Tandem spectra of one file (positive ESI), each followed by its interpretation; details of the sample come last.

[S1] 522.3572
86.0963,0.047[C5H12N+] 104.1065,0.732[C5H14NO+] 184.0728,0.925[C5H15NO4P+] 258.1088,0.031 339.2877,0.024 504.3451,0.127[C26H51NO6P+ (loss of H2O)] 522.3551,1.000[C26H53NO7P+ (precursor)].
Result: LPC 18:1, C26H52NO7P, [M+H]+; lysophosphatidylcholine by its class-specific fragments. The chain is known only by its carbons and double bonds. It comes off at 4.0 min.

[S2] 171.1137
57.0577,0.021 58.0649,0.036 84.0812,0.045[C5H10N+ (loss of C3H5NO2)] 108.0807,0.103[C7H10N+ (loss of CH5NO2)] 114.0903,0.028 124.0728,0.029 125.1071,1.000[C7H13N2+ (loss of CH2O2)] 154.0863,0.066[C8H12NO2+ (loss of NH3)] 171.1140,0.150[C8H15N2O2+ (precursor)].
Result: Likely formula C8H14N2O2 ([M+H]+, ion C8H15N2O2+). It comes off at 5.3 min.

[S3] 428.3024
60.0806,0.166[C3H10N+] 69.0704,0.127[C5H9+] 70.0649,0.166[C4H8N+] 72.0799,0.093[C4H10N+] 81.0697,0.105[C6H9+] 85.0107,0.279 85.0281,1.000[C4H5O2+] 113.0289,0.097 125.0041,0.182 126.0116,0.146.
Result: Level 3: CAR 16:2;O2 | C23H41NO6 | [M+H]+. Only the carbons, unsaturation and extra oxygens of the chain are known. It comes off at 4.4 min.

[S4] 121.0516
40.0176,0.352[C2H2N+ (loss of C3H3N3)] 51.0220,0.024 52.0179,0.168[C3H2N+ (loss of C2H3N3)] 66.0219,0.025 67.0287,1.000[C3H3N2+ (loss of C2H2N2)] 77.0375,0.031 78.0461,0.024 91.0531,0.024 94.0396,0.226[C4H4N3+ (loss of HCN)] 121.0498,0.058[C5H5N4+ (precursor)].
Result: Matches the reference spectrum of Purine. Formula C5H4N4, ion [M+H]+, structure c12ncncc1nc[nH]2. Isomers are not excluded. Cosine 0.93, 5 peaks. It comes off at 4.3 min.

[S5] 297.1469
84.0811,0.206[C5H10N+] 86.0957,0.053[C5H12N+] 126.0548,0.158[C6H8NO2+] 126.0910,0.079[C7H12NO+] 130.0865,0.125[C6H12NO2+] 192.1024,0.569[C11H14NO2+] 194.1178,0.107[C11H16NO2+] 210.1126,0.127[C11H16NO3+ (loss of C3H5NO2)] 255.1353,0.193 297.1448,1.000[C14H21N2O5+ (precursor)].
Result: Likely formula C14H20N2O5 ([M+H]+, ion C14H21N2O5+). Class: Carboxylic acids and derivatives. It comes off at 4.7 min.
Chance of each structure for C14H20N2O5 [M+H]+: CC(=O)NC(CCCCn1cc(O)c(=O)cc1C)C(=O)O (in silico) 7%; CC(=O)NC(CCCCn1ccc(=O)c(O)c1C)C(=O)O (in silico) 5%; CC(=O)NC(CCCCNCC(=O)c1ccco1)C(=O)O (in silico) 4%; something else 84%

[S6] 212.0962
41.0381,0.135[C3H5+] 45.0331,0.770[C2H5O+] 58.0650,0.100[C3H8N+] 59.0487,0.087[C3H7O+] 72.0802,0.261[C4H10N+] 89.0596,0.303[C4H9O2+] 90.0912,0.437[C4H12NO+] 123.0107,0.371[C3H7O3S+ (loss of C4H11NO)] 168.0689,0.188[C5H14NO3S+ (loss of C2H4O)] 212.0949,1.000[C7H18NO4S+ (precursor)].
Result: The ion is C7H18NO4S+. Class: Organic sulfonic acids and derivatives. It comes off at 4.6 min.
Chance of each structure for C7H17NO4S [M+H]+: C[N+](C)(CCO)CCCS(=O)(=O)[O-] 30%; something else 70%

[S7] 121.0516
40.0179,0.323[C2H2N+ (loss of C3H3N3)] 43.0290,0.041 52.0176,0.212[C3H2N+ (loss of C2H3N3)] 67.0289,1.000[C3H3N2+ (loss of C2H2N2)] 94.0399,0.278[C4H4N3+ (loss of HCN)] 121.0503,0.037[C5H5N4+ (precursor)].
Result: C5H4N4, seen as [M+H]+. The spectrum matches Purine, c1ncc2nc[nH]c2n1 (MSI level 2). Regioisomers cannot be ruled out by MS2. Belongs to Organoheterocyclic compounds > Imidazopyrimidines. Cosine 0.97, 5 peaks. It comes off at 4.8 min.

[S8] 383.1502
104.0525,0.180[C4H10NS+] 168.0652,0.209[C8H10NO3+] 212.0746,0.222 216.0855,0.232[C9H14NO5+] 221.0955,0.140[C8H17N2O3S+] 233.0947,0.161[C9H17N2O3S+] 248.0954,0.131[C10H18NO4S+] 299.1060,1.000[C13H19N2O4S+ (loss of CH8O4)] 329.1163,0.313[C14H21N2O5S+ (loss of 3 H2O)] 347.1266,0.724[C14H23N2O6S+ (loss of 2 H2O)].
Result: Likely formula C14H26N2O8S ([M+H]+, ion C14H27N2O8S+). Class: Carboxylic acids and derivatives. It comes off at 5.2 min.
Chance of each structure for C14H26N2O8S [M+H]+: CSCCC(NCC(=O)C(O)C(O)C(O)CO)C(=O)NC(C)C(=O)O (in silico) 9%; CSCCC(NC(=O)C(C)NCC(=O)C(O)C(O)C(O)CO)C(=O)O (in silico) 3%; something else 88%

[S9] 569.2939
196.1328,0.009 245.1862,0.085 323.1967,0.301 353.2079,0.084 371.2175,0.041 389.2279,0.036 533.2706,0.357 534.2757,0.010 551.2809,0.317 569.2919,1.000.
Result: Unknown. It comes off at 4.4 min.

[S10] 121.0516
40.0177,0.479[C2H2N+ (loss of C3H3N3)] 43.0285,0.051 51.0227,0.028 52.0177,0.223[C3H2N+ (loss of C2H3N3)] 67.0288,1.000[C3H3N2+ (loss of C2H2N2)] 77.0128,0.029 77.0381,0.034 94.0395,0.289[C4H4N3+ (loss of HCN)] 121.0501,0.050[C5H5N4+ (precursor)].
Result: Purine, C5H4N4, [M+H]+, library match (level 2). SMILES c1ncc2nc[nH]c2n1 Isomers are not excluded. Compound class: Organoheterocyclic compounds / Imidazopyrimidines. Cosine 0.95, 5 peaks. It comes off at 4.1 min.

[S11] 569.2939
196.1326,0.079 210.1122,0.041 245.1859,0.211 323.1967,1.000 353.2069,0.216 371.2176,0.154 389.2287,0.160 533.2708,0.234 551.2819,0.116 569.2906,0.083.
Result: Unknown. It comes off at 4.4 min.

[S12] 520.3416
45.0330,0.095[C2H5O+] 60.0802,0.086[C3H10N+] 67.0539,0.026 86.0958,0.341[C5H12N+] 89.0591,0.040 95.0860,0.030 104.1068,0.625[C5H14NO+] 124.9991,0.152[C2H6O4P+] 166.0622,0.051[C5H13NO3P+] 184.0730,1.000[C5H15NO4P+].
Result: lysophosphatidylcholine; LPC 18:2; C26H50NO7P; [M+H]+. It comes off at 4.0 min.

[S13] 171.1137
41.0377,0.168[C3H5+] 42.0335,0.411[C2H4N+] 56.0489,0.155[C3H6N+] 57.0571,1.000 68.0491,0.108[C4H6N+] 80.0481,0.093 83.0598,0.136[C4H7N2+ (loss of C4H8O2)] 84.0799,0.109[C5H10N+ (loss of C3H5NO2)] 108.0798,0.202[C7H10N+ (loss of CH5NO2)] 109.0744,0.093.
Result: Likely formula C8H14N2O2 ([M+H]+, ion C8H15N2O2+). It comes off at 5.3 min.

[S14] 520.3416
86.0962,0.037 89.0597,0.090 104.1069,0.690[C5H14NO+] 133.0858,0.076 177.1111,0.039 184.0732,0.993[C5H15NO4P+] 258.1111,0.039 502.3300,0.160 503.3038,0.033 520.3400,1.000[C26H51NO7P+ (precursor)].
Result: LPC 18:2, C26H50NO7P, [M+H]+; lysophosphatidylcholine by its class-specific fragments. The chain is known only by its carbons and double bonds. It comes off at 4.1 min.

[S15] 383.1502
104.0527,0.449[C4H10NS+] 168.0656,0.226[C8H10NO3+] 182.0643,0.168 212.0750,0.325 216.0869,0.218[C9H14NO5+] 221.0952,0.223[C8H17N2O3S+] 299.1060,1.000[C13H19N2O4S+ (loss of CH8O4)] 311.1057,0.161[C14H19N2O4S+ (loss of H8O4)] 329.1157,0.321[C14H21N2O5S+ (loss of 3 H2O)] 347.1264,0.872[C14H23N2O6S+ (loss of 2 H2O)].
Result: Likely formula C14H26N2O8S ([M+H]+, ion C14H27N2O8S+). Class: Carboxylic acids and derivatives. It comes off at 5.5 min.
Chance of each structure for C14H26N2O8S [M+H]+: CSCCC(NCC(=O)C(O)C(O)C(O)CO)C(=O)NC(C)C(=O)O (in silico) 9%; CSCCC(NC(=O)C(C)NCC(=O)C(O)C(O)C(O)CO)C(=O)O (in silico) 3%; something else 88%

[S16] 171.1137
41.0380,0.183[C3H5+] 42.0334,0.349[C2H4N+] 56.0488,0.143[C3H6N+] 57.0569,1.000 58.0648,0.150[C3H8N+] 68.0496,0.260[C4H6N+] 84.0811,0.102[C5H10N+ (loss of C3H5NO2)] 93.0574,0.121[C6H7N+•] 108.0801,0.129[C7H10N+ (loss of CH5NO2)] 125.1072,0.132[C7H13N2+ (loss of CH2O2)].
Result: Likely formula C8H14N2O2 ([M+H]+, ion C8H15N2O2+). It comes off at 4.8 min.

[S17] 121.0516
40.0177,0.384[C2H2N+ (loss of C3H3N3)] 43.0286,0.030 52.0178,0.182[C3H2N+ (loss of C2H3N3)] 67.0289,1.000[C3H3N2+ (loss of C2H2N2)] 77.0133,0.037 94.0397,0.301[C4H4N3+ (loss of HCN)] 121.0505,0.054[C5H5N4+ (precursor)].
Result: Putatively Purine (C5H4N4, [M+H]+): c1ncc2nc[nH]c2n1. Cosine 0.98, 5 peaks. It comes off at 5.3 min.

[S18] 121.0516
40.0178,0.355[C2H2N+ (loss of C3H3N3)] 43.0284,0.029 52.0178,0.198[C3H2N+ (loss of C2H3N3)] 67.0288,1.000[C3H3N2+ (loss of C2H2N2)] 77.0131,0.036 94.0397,0.260[C4H4N3+ (loss of HCN)] 121.0504,0.044[C5H5N4+ (precursor)].
Result: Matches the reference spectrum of Purine. Formula C5H4N4, ion [M+H]+, structure c1ncc2nc[nH]c2n1. Stereochemistry is not determined. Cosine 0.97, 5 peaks. It comes off at 4.8 min.

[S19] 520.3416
45.0327,0.126[C2H5O+] 60.0805,0.118[C3H10N+] 71.0737,0.025 81.0693,0.034 86.0961,0.362[C5H12N+] 89.0594,0.069 104.1067,0.771[C5H14NO+] 124.9994,0.155[C2H6O4P+] 166.0622,0.064[C5H13NO3P+] 184.0732,1.000[C5H15NO4P+].
Result: LPC 18:2, C26H50NO7P, [M+H]+; lysophosphatidylcholine by its class-specific fragments. The chain is known only by its carbons and double bonds. It comes off at 4.1 min.

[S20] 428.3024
85.0106,0.128 85.0281,0.104[C4H5O2+] 113.0288,0.067 116.0706,0.082[C5H10NO2+] 156.0224,0.065 167.0272,0.128 199.0538,0.073 227.0482,0.130 249.1861,0.175 428.3009,1.000[C23H42NO6+ (precursor)].
Result: acylcarnitine; CAR 16:2;O2; C23H41NO6; [M+H]+. Only the carbons, unsaturation and extra oxygens of the chain are known. It comes off at 4.4 min.

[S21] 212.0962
41.0380,0.147[C3H5+] 45.0329,0.723[C2H5O+] 58.0644,0.099[C3H8N+] 59.0487,0.108[C3H7O+] 72.0802,0.271[C4H10N+] 89.0593,0.322[C4H9O2+] 90.0908,0.378[C4H12NO+] 123.0104,0.375[C3H7O3S+ (loss of C4H11NO)] 168.0686,0.196[C5H14NO3S+ (loss of C2H4O)] 212.0948,1.000[C7H18NO4S+ (precursor)].
Result: The ion is C7H18NO4S+. It comes off at 4.5 min.
Chance of each structure for C7H17NO4S [M+H]+: C[N+](C)(CCO)CCCS(=O)(=O)[O-] 30%; something else 70%

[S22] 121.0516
40.0176,0.423[C2H2N+ (loss of C3H3N3)] 43.0286,0.033 52.0176,0.175[C3H2N+ (loss of C2H3N3)] 67.0287,1.000[C3H3N2+ (loss of C2H2N2)] 77.0131,0.039 94.0396,0.288[C4H4N3+ (loss of HCN)] 121.0500,0.045[C5H5N4+ (precursor)].
Result: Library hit: Purine; C5H4N4; [M+H]+; c1ncc2nc[nH]c2n1. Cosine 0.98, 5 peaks. It comes off at 5.3 min.

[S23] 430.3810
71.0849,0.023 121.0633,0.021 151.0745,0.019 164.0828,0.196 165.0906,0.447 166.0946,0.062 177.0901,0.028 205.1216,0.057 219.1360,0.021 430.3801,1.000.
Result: No confident match or formula. It comes off at 4.1 min.

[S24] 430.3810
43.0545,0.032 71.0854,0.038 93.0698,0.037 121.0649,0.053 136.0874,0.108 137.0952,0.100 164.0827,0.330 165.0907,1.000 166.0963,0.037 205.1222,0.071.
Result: No annotation. It comes off at 4.1 min.

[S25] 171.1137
43.0174,0.031 57.0574,0.027 84.0800,0.041[C5H10N+ (loss of C3H5NO2)] 108.0806,0.171[C7H10N+ (loss of CH5NO2)] 114.0903,0.036 125.0700,0.029 125.1070,1.000[C7H13N2+ (loss of CH2O2)] 126.0904,0.023 154.0851,0.027 171.1124,0.187[C8H15N2O2+ (precursor)].
Result: Likely formula C8H14N2O2 ([M+H]+, ion C8H15N2O2+). Class: Carboxylic acids and derivatives. It comes off at 4.8 min.

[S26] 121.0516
43.0284,0.016 52.0179,0.031[C3H2N+ (loss of C2H3N3)] 67.0287,0.124[C3H3N2+ (loss of C2H2N2)] 94.0397,0.499[C4H4N3+ (loss of HCN)] 121.0506,1.000[C5H5N4+ (precursor)].
Result: Purine, C5H4N4, [M+H]+, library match (level 2). SMILES c1ncc2nc[nH]c2n1 Isomers are not excluded. Belongs to Imidazopyrimidines. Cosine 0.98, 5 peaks. It comes off at 5.3 min.

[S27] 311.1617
43.0175,0.083[C2H3O+] 60.0443,0.062[C2H6NO+] 67.0539,0.209[C5H7+] 69.0698,0.062[C5H9+] 74.0238,0.097[C2H4NO2+] 84.0806,1.000[C5H10N+] 85.0654,0.075[C5H9O+] 86.0962,0.108[C5H12N+] 125.0469,0.471[C6H7NO2+•] 140.0707,0.399[C7H10NO2+].
Result: Likely formula C15H22N2O5 ([M+H]+, ion C15H23N2O5+). It comes off at 4.6 min.
Chance of each structure for C15H22N2O5 [M+H]+: COc1c(C)n(CCCCC(NC(C)=O)C(=O)O)ccc1=O (in silico) 10%; COc1cn(CCCCC(NC(C)=O)C(=O)O)c(C)cc1=O (in silico) 3%; something else 87%

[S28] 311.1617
84.0804,0.220[C5H10N+] 86.0964,0.079[C5H12N+] 126.0914,0.088[C7H12NO+] 130.0862,0.117[C6H12NO2+] 136.0388,0.046[C7H6NO2+] 140.0708,0.334[C7H10NO2+] 154.0851,0.042[C8H12NO2+] 224.1292,0.042 269.1493,0.099[C13H21N2O4+ (loss of C2H2O)] 311.1599,1.000[C15H23N2O5+ (precursor)].
Result: Likely formula C15H22N2O5 ([M+H]+, ion C15H23N2O5+). Class: Carboxylic acids and derivatives. It comes off at 4.7 min.
Chance of each structure for C15H22N2O5 [M+H]+: COc1cn(CCCCC(NC(C)=O)C(=O)O)c(C)cc1=O (in silico) 7%; CCc1c(O)c(=O)ccn1CCCCC(NC(C)=O)C(=O)O (in silico) 3%; something else 90%

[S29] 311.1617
43.0174,0.079[C2H3O+] 60.0440,0.139[C2H6NO+] 67.0538,0.139[C5H7+] 69.0697,0.074[C5H9+] 74.0235,0.063[C2H4NO2+] 84.0804,1.000[C5H10N+] 85.0648,0.056[C5H9O+] 86.0955,0.096[C5H12N+] 125.0467,0.303[C6H7NO2+•] 140.0704,0.394[C7H10NO2+].
Result: Likely formula C15H22N2O5 ([M+H]+, ion C15H23N2O5+). Class: Carboxylic acids and derivatives. It comes off at 4.7 min.
Chance of each structure for C15H22N2O5 [M+H]+: COc1c(C)n(CCCCC(NC(C)=O)C(=O)O)ccc1=O (in silico) 10%; COc1cn(CCCCC(NC(C)=O)C(=O)O)c(C)cc1=O (in silico) 3%; something else 87%

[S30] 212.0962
41.0382,0.161[C3H5+] 45.0332,0.333[C2H5O+] 58.0648,0.120[C3H8N+] 59.0491,0.115[C3H7O+] 72.0806,0.250[C4H10N+] 89.0596,0.109[C4H9O2+] 90.0913,0.375[C4H12NO+] 123.0110,0.357[C3H7O3S+ (loss of C4H11NO)] 168.0690,0.169[C5H14NO3S+ (loss of C2H4O)] 212.0954,1.000[C7H18NO4S+ (precursor)].
Result: The ion is C7H18NO4S+. Class: Organic sulfonic acids and derivatives. It comes off at 5.6 min.
Chance of each structure for C7H17NO4S [M+H]+: C[N+](C)(CCO)CCCS(=O)(=O)[O-] 30%; something else 70%

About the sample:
Species: Mus musculus
Acquired on: Agilent 6545 series quadrupole
This injection: time: day 9; mouse group: B; material: feces; strain: C57BL/6
Title: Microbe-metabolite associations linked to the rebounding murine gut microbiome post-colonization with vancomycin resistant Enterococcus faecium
